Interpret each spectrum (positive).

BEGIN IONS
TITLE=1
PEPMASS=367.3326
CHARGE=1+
129.102 100 C6H13N2O+
84.081 58 C5H10N+
367.332 15 C22H43N2O2+ (precursor)
130.106 9
365.317 5
END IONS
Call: Ion formula C22H43N2O2+; adduct and structure open. Likely class: Carboxylic acids and derivatives. Observed at 16.0 min.
Ranked candidates for C22H42N2O2 [M+H]+: 23% N-[(3R)-2-oxoazepan-3-yl]hexadecanamide, CCCCCCCCCCCCCCCC(=O)NC1CCCCNC1=O | 77% not listed

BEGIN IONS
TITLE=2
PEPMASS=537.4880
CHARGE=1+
251.237 100 C17H31O+
269.248 65 C17H33O2+
233.227 27 C17H29+
252.241 17
95.086 17 C7H11+
135.117 17 C10H15+
83.085 16 C6H11+
97.101 15 C7H13+
121.101 15 C9H13+
81.070 13 C6H9+
149.133 11 C11H17+
270.251 11
109.101 9 C8H13+
501.465 9 C34H61O2+
163.149 8 C12H19+
111.117 8 C8H15+
125.096 7 C8H13O+
139.112 7 C9H15O+
END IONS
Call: Ion formula C34H65O4+; adduct and structure open. Likely class: Fatty Acyls. Observed at 16.3 min.

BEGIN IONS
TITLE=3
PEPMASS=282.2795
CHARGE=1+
282.279 100 C18H36NO+ (precursor)
83.086 21 C6H11+
265.253 19 C18H33O+
247.242 17 C18H31+
97.101 16 C7H13+
95.086 14 C7H11+
69.070 12
93.070 10 C7H9+
100.076 9 C5H10NO+
81.070 9 C6H9+
135.118 8 C10H15+
97.065 8 C6H9O+
121.101 8 C9H13+
114.091 7 C6H12NO+
111.117 7 C8H15+
111.080 7 C7H11O+
109.102 6 C8H13+
128.107 6 C7H14NO+
END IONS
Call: FA 18:1 amide, C18H35NO, [M+H]+ (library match). The chain is known only by its carbons and double bonds. Belongs to fatty acid amide. Observed at 15.9 min.

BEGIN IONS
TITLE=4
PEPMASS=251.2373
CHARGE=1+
251.237 100 C17H31O+ (precursor)
233.226 38 C17H29+
81.070 28 C6H9+
95.086 25 C7H11+
83.086 20 C6H11+
97.101 19 C7H13+
93.070 19 C7H9+
121.101 17 C9H13+
135.117 16 C10H15+
149.133 15 C11H17+
109.101 13 C8H13+
79.054 11 C6H7+
69.069 9 C5H9+
107.086 8 C8H11+
111.080 8 C7H11O+
111.117 7 C8H15+
97.065 7 C6H9O+
234.228 6
END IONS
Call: Ion formula C17H31O+; adduct and structure open. Co-elutes with scan 2, which gives this ion as a fragment: possibly formed in the source. Observed at 16.4 min.

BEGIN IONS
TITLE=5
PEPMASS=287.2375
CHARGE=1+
131.086 100 C10H11+
117.070 94 C9H9+
91.054 92 C7H7+
287.237 24 C20H31O+ (precursor)
129.070 18 C10H9+
143.085 18 C11H11+
171.117 18 C13H15+
105.070 14 C8H9+
132.089 10
157.101 10 C12H13+
81.069 9 C6H9+
95.085 8 C7H11+
109.101 8 C8H13+
115.053 8 C9H7+
118.073 6
128.062 5
END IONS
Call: Ion formula C20H31O+; adduct and structure open. Observed at 16.3 min.

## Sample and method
Species: Vibrio coralliilyticus
Instrument: impact II
Preparation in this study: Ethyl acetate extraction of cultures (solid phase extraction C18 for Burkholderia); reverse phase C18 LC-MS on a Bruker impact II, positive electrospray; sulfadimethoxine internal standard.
Extract: fresh (wet) material
Material: bacterial culture from coral isolate
Repository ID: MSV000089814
